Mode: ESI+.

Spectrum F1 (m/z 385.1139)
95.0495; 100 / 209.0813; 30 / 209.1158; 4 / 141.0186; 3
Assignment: Likely formula C17H20O10 ([M+H]+, ion C17H21O10+). (p = 0.92). Collision energy 25.
Peak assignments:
  209.0813: C11H13O4+
  95.0495: C6H7O+

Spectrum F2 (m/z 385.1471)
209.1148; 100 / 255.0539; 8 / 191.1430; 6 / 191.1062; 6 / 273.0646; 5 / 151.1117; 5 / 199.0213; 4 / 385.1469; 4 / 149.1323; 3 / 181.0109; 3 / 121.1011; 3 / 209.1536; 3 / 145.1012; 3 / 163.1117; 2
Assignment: Likely formula C16H26O9 ([M+Na]+, ion C16H26NaO9+). (p = 0.95). Collision energy 30.
Peak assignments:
  385.1469: C16H26NaO9+ precursor
  209.1148: C10H18NaO3+
  199.0213: C6H8NaO6+
  191.1430: C13H19O+
  191.1062: C12H15O2+
  151.1117: C10H15O+

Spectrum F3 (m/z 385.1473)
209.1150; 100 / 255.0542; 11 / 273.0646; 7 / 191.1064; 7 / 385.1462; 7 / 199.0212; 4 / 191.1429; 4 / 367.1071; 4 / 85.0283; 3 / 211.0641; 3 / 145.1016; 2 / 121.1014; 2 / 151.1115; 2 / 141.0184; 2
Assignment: Likely formula C16H26O9 ([M+Na]+, ion C16H26NaO9+). (p = 0.96). Collision energy 30.
Peak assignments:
  385.1462: C16H26NaO9+ precursor
  209.1150: C10H18NaO3+
  199.0212: C6H8NaO6+
  191.1064: C12H15O2+

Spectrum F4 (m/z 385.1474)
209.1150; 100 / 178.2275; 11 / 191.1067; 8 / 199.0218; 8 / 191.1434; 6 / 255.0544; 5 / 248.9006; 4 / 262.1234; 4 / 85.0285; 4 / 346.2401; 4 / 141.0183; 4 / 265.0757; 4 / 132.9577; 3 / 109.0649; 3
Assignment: Likely formula C16H26O9 ([M+Na]+, ion C16H26NaO9+). (p = 0.93). Collision energy 30.
Peak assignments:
  209.1150: C10H18NaO3+
  199.0218: C6H8NaO6+
  191.1434: C13H19O+
  191.1067: C12H15O2+

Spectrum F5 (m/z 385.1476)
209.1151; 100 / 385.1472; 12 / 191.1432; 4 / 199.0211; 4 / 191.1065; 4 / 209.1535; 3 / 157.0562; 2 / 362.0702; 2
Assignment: Likely formula C16H26O9 ([M+Na]+, ion C16H26NaO9+). (p = 0.96). Collision energy 25.
Peak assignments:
  385.1472: C16H26NaO9+ precursor
  209.1151: C10H18NaO3+
  199.0211: C6H8NaO6+
  191.1432: C13H19O+

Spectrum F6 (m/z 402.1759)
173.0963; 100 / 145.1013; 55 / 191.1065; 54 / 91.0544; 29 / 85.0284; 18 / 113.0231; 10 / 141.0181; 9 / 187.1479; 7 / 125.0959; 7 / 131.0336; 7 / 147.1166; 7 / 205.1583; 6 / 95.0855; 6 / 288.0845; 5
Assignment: Likely formula C18H24O9 ([M+NH4]+, ion C18H28NO9+). (p = 0.97). Collision energy 30.
Peak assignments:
  205.1583: C14H21O+
  191.1065: C12H15O2+
  187.1479: C14H19+
  173.0963: C12H13O+
  147.1166: C11H15+
  145.1013: C11H13+
  141.0181: C6H5O4+
  131.0336: C5H7O4+
  125.0959: C8H13O+
  113.0231: C5H5O3+
  95.0855: C7H11+
  91.0544: C7H7+
  85.0284: C4H5O2+

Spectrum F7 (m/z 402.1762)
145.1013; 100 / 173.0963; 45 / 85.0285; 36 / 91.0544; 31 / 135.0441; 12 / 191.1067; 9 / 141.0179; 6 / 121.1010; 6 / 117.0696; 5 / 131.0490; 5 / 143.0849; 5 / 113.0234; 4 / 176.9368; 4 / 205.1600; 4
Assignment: Likely formula C18H24O9 ([M+NH4]+, ion C18H28NO9+). (p = 0.93). Collision energy 40.
Peak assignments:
  205.1600: C14H21O+
  191.1067: C12H15O2+
  173.0963: C12H13O+
  145.1013: C11H13+
  143.0849: C11H11+
  141.0179: C6H5O4+
  135.0441: C8H7O2+
  131.0490: C9H7O+
  121.1010: C9H13+
  117.0696: C9H9+
  113.0234: C5H5O3+
  91.0544: C7H7+
  85.0285: C4H5O2+

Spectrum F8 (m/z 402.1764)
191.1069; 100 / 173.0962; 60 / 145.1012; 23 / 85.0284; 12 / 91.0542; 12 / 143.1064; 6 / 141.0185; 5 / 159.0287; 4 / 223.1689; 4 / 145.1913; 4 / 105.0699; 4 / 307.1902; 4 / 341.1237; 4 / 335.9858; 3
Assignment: Likely formula C18H24O9 ([M+NH4]+, ion C18H28NO9+). (p = 0.96). Collision energy 25.
Peak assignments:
  191.1069: C12H15O2+
  173.0962: C12H13O+
  159.0287: C6H7O5+
  145.1012: C11H13+
  143.1064: C8H15O2+
  141.0185: C6H5O4+
  91.0542: C7H7+
  85.0284: C4H5O2+

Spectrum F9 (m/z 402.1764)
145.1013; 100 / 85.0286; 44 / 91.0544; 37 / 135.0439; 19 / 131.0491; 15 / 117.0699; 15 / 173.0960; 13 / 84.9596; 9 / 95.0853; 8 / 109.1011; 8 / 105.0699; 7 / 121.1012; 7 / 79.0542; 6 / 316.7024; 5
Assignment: Likely formula C18H24O9 ([M+NH4]+, ion C18H28NO9+). (p = 0.93). Collision energy 50.
Peak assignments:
  173.0960: C12H13O+
  145.1013: C11H13+
  135.0439: C8H7O2+
  131.0491: C9H7O+
  121.1012: C9H13+
  117.0699: C9H9+
  109.1011: C8H13+
  105.0699: C8H9+
  95.0853: C7H11+
  91.0544: C7H7+
  85.0286: C4H5O2+
  79.0542: C6H7+

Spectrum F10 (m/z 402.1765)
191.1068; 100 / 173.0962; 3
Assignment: Likely formula C18H24O9 ([M+NH4]+, ion C18H28NO9+). (p = 0.98). Collision energy 10.
Peak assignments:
  191.1068: C12H15O2+

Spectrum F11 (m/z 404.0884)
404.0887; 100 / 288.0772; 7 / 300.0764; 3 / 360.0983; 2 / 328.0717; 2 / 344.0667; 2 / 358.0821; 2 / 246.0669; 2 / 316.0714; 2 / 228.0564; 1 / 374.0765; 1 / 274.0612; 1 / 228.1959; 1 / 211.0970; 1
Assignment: C21H14N3O6+ fits the precursor and fragments; [M+H]+ of C21H13N3O6. Structure not assigned. Collision energy 10.
Peak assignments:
  404.0887: C21H14N3O6+ precursor
  360.0983: C20H14N3O4+
  358.0821: C20H12N3O4+
  344.0667: C19H10N3O4+
  328.0717: C19H10N3O3+
  316.0714: C18H10N3O3+
  300.0764: C18H10N3O2+
  288.0772: C17H10N3O2+
  246.0669: C15H8N3O+

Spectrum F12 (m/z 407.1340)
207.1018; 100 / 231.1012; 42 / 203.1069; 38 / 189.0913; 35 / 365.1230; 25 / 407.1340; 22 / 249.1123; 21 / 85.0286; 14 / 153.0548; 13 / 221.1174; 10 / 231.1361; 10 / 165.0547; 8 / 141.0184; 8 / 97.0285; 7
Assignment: The ion is C20H23O9+. (p = 1.00). Collision energy 30.
Peak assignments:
  407.1340: C20H23O9+ precursor
  365.1230: C18H21O8+
  249.1123: C14H17O4+
  231.1012: C14H15O3+
  221.1174: C13H17O3+
  207.1018: C12H15O3+
  203.1069: C13H15O2+
  189.0913: C12H13O2+
  165.0547: C9H9O3+
  153.0548: C8H9O3+
  141.0184: C6H5O4+
  97.0285: C5H5O2+
  85.0286: C4H5O2+

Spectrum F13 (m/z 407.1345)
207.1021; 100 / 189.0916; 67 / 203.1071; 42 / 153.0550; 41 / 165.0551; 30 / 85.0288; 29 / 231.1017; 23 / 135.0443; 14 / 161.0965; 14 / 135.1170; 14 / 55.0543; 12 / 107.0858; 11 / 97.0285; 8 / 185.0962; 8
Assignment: The ion is C20H23O9+. (p = 1.00). Collision energy 40.
Peak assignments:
  231.1017: C14H15O3+
  207.1021: C12H15O3+
  203.1071: C13H15O2+
  189.0916: C12H13O2+
  185.0962: C13H13O+
  165.0551: C9H9O3+
  161.0965: C11H13O+
  153.0550: C8H9O3+
  135.1170: C10H15+
  135.0443: C8H7O2+
  107.0858: C8H11+
  97.0285: C5H5O2+
  85.0288: C4H5O2+
  55.0543: C4H7+

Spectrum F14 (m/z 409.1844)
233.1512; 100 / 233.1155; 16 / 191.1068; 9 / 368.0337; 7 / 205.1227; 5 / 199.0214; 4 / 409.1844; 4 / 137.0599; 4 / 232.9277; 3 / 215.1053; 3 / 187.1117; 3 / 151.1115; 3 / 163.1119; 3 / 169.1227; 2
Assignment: Likely formula C19H30O8 ([M+Na]+, ion C19H30NaO8+). (p = 0.91). Collision energy 30.
Peak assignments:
  409.1844: C19H30NaO8+ precursor
  233.1512: C13H22NaO2+
  233.1155: C12H18NaO3+
  205.1227: C13H17O2+
  199.0214: C6H8NaO6+
  191.1068: C12H15O2+

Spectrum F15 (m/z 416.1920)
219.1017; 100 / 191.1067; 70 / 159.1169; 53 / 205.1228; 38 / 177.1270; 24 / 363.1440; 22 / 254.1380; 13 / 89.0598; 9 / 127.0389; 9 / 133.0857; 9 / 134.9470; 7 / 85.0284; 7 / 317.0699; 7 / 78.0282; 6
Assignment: Likely formula C19H26O9 ([M+NH4]+, ion C19H30NO9+). (p = 0.96). Collision energy 25.
Peak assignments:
  363.1440: C19H23O7+
  219.1017: C13H15O3+
  205.1228: C13H17O2+
  191.1067: C12H15O2+
  177.1270: C12H17O+
  159.1169: C12H15+
  133.0857: C6H13O3+
  127.0389: C6H7O3+
  89.0598: C4H9O2+
  85.0284: C4H5O2+

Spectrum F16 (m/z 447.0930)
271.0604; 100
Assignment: The ion is C21H19O11+. Class: Flavonoids. (p = 0.91). Collision energy 40.
Structure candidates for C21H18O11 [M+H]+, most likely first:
  baicalin, O=C(O)C1OC(Oc2cc3oc(-c4ccccc4)cc(=O)c3c(O)c2O)C(O)C(O)C1O 6%
  O=C(O)C1OC(Oc2ccc(-c3coc4cc(O)cc(O)c4c3=O)cc2)C(O)C(O)C1O 5%
  apigenin-7-O-glucuronide, O=C(O)C1OC(Oc2cc(O)c3c(=O)cc(-c4ccc(O)cc4)oc3c2)C(O)C(O)C1O 4%
  not listed 85%
Peak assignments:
  271.0604: C15H11O5+

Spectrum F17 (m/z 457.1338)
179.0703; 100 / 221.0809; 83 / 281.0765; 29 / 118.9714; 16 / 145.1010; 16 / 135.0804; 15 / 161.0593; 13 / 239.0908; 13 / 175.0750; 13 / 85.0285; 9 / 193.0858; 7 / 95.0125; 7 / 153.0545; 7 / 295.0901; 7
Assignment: The ion is C20H25O12+. Class: Organooxygen compounds. (p = 0.96). Collision energy 50.
Peak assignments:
  239.0908: C12H15O5+
  221.0809: C12H13O4+
  193.0858: C11H13O3+
  179.0703: C10H11O3+
  175.0750: C11H11O2+
  161.0593: C10H9O2+
  153.0545: C8H9O3+
  145.1010: C11H13+
  135.0804: C9H11O+
  95.0125: C5H3O2+
  85.0285: C4H5O2+

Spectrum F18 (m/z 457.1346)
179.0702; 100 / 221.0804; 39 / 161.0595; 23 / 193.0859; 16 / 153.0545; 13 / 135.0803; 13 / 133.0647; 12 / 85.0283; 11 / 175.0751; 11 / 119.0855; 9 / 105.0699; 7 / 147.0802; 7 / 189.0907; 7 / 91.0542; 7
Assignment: The ion is C20H25O12+. (p = 0.98). Collision energy 60.
Peak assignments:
  221.0804: C12H13O4+
  193.0859: C11H13O3+
  189.0907: C12H13O2+
  179.0702: C10H11O3+
  175.0751: C11H11O2+
  161.0595: C10H9O2+
  153.0545: C8H9O3+
  147.0802: C10H11O+
  135.0803: C9H11O+
  133.0647: C9H9O+
  119.0855: C9H11+
  105.0699: C8H9+
  91.0542: C7H7+
  85.0283: C4H5O2+

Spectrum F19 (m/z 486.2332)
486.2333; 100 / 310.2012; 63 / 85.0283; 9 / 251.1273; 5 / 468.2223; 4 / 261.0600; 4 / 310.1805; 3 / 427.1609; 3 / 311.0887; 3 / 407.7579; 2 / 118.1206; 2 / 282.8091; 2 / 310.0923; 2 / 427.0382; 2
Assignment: The ion is C23H36NO10+. (p = 0.98). Collision energy 20.
Peak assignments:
  486.2333: C23H36NO10+ precursor
  468.2223: C23H34NO9+
  427.1609: C20H27O10+
  310.2012: C17H28NO4+
  310.1805: C20H24NO2+
  261.0600: C10H13O8+
  251.1273: C14H19O4+
  85.0283: C4H5O2+

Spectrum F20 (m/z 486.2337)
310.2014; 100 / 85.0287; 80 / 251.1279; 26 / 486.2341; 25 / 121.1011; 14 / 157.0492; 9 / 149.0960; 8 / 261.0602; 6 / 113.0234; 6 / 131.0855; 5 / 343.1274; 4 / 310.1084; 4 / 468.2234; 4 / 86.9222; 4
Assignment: The ion is C23H36NO10+. (p = 0.98). Collision energy 30.
Peak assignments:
  486.2341: C23H36NO10+ precursor
  468.2234: C23H34NO9+
  310.2014: C17H28NO4+
  261.0602: C10H13O8+
  251.1279: C14H19O4+
  157.0492: C7H9O4+
  149.0960: C10H13O+
  131.0855: C10H11+
  121.1011: C9H13+
  113.0234: C5H5O3+
  85.0287: C4H5O2+

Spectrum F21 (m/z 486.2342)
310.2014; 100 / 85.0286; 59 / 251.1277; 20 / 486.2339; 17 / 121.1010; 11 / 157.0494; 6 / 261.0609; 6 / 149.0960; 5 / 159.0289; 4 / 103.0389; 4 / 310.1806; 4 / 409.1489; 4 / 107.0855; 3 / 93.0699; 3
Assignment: The ion is C23H36NO10+. (p = 0.98). Collision energy 30.
Peak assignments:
  486.2339: C23H36NO10+ precursor
  310.2014: C17H28NO4+
  310.1806: C20H24NO2+
  261.0609: C10H13O8+
  251.1277: C14H19O4+
  159.0289: C6H7O5+
  157.0494: C7H9O4+
  149.0960: C10H13O+
  121.1010: C9H13+
  103.0389: C4H7O3+
  85.0286: C4H5O2+

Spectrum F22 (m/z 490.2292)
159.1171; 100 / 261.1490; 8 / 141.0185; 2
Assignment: Likely formula C22H32O11 ([M+NH4]+, ion C22H36NO11+). Class: Organooxygen compounds. (p = 0.97). Collision energy 40.
Peak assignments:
  261.1490: C16H21O3+
  159.1171: C12H15+

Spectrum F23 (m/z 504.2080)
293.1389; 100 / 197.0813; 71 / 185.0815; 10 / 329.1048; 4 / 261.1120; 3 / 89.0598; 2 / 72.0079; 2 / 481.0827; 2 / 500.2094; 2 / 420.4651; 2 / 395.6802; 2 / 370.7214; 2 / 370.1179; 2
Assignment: Likely formula C22H30O12 ([M+NH4]+, ion C22H34NO12+). (p = 0.96). Collision energy 20.
Peak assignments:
  293.1389: C16H21O5+
  197.0813: C10H13O4+
  185.0815: C9H13O4+

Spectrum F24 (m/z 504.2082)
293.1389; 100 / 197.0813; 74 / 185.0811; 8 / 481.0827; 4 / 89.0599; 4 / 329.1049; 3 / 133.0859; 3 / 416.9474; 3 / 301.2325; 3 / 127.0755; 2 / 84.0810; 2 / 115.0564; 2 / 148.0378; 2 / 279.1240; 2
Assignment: Likely formula C22H30O12 ([M+NH4]+, ion C22H34NO12+). (p = 0.96). Collision energy 20.
Peak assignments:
  293.1389: C16H21O5+
  197.0813: C10H13O4+
  185.0811: C9H13O4+

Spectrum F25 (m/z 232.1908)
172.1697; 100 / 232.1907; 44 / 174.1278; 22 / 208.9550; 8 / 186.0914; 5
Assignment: The ion is C12H26NO3+. Class: Carboxylic acids and derivatives. (p = 0.98). Collision energy 20.
Peak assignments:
  232.1907: C12H26NO3+ precursor
  172.1697: C10H22NO+

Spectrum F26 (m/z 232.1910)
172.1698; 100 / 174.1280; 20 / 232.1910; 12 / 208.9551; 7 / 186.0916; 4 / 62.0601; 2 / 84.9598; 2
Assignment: The ion is C12H26NO3+. Class: Carboxylic acids and derivatives. (p = 0.98). Collision energy 25.
Peak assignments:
  232.1910: C12H26NO3+ precursor
  172.1698: C10H22NO+

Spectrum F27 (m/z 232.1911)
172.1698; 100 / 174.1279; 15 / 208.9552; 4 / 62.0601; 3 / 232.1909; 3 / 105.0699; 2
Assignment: The ion is C12H26NO3+. Class: Carboxylic acids and derivatives. (p = 0.98). Collision energy 30.
Peak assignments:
  232.1909: C12H26NO3+ precursor
  172.1698: C10H22NO+

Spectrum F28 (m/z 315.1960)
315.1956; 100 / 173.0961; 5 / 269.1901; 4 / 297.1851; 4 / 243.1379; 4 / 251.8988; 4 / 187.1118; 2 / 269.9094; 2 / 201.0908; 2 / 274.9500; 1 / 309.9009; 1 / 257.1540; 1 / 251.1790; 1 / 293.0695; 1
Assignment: The ion is C20H27O3+. (p = 0.99). Collision energy 10.
Structure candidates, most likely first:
  Momilactone A, C=CC1(C)CCC2C(=CC3OC(=O)C4(C)C(=O)CCC2(C)C34)C1 as [M+H]+ 11%
  12-Oxograndiflorenic acid, C=C1CC23CCC4C(C)(C(=O)O)CCCC4(C)C2=CC(=O)C1C3 as [M+H]+ 4%
  C=C1C(=O)C23CCC4C(C)(C(=O)O)CCCC4(C)C2C(O)CC1C3 as [M+H-H2O]+ 4%
  not listed 81%
Peak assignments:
  315.1956: C20H27O3+ precursor
  297.1851: C20H25O2+
  269.1901: C19H25O+
  257.1540: C17H21O2+
  251.1790: C19H23+
  243.1379: C16H19O2+
  201.0908: C13H13O2+
  187.1118: C13H15O+
  173.0961: C12H13O+

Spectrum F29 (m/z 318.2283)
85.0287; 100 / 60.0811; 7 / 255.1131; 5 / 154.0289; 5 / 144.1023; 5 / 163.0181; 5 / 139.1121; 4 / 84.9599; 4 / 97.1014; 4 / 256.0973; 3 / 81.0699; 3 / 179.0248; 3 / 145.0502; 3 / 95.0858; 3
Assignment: CAR 9:0;O, C16H31NO5, [M+H]+; acylcarnitine by its class-specific fragments. The places of the oxygens and of any double bond are not determined. Collision energy 40.
Peak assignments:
  144.1023: C7H14NO2+
  139.1121: C9H15O+
  85.0287: C4H5O2+
  60.0811: C3H10N+

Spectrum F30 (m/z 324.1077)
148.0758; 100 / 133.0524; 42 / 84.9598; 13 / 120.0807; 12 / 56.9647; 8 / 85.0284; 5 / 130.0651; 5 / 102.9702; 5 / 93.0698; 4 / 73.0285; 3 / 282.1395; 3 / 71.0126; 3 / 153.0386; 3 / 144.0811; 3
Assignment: Likely formula C15H17NO7 ([M+H]+, ion C15H18NO7+). Class: Organooxygen compounds. (p = 0.97). Collision energy 60.
Peak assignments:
  148.0758: C9H10NO+
  133.0524: C8H7NO+•
  130.0651: C9H8N+
  120.0807: C8H10N+
  85.0284: C4H5O2+

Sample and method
Organism listed for the study: Homo sapiens
Data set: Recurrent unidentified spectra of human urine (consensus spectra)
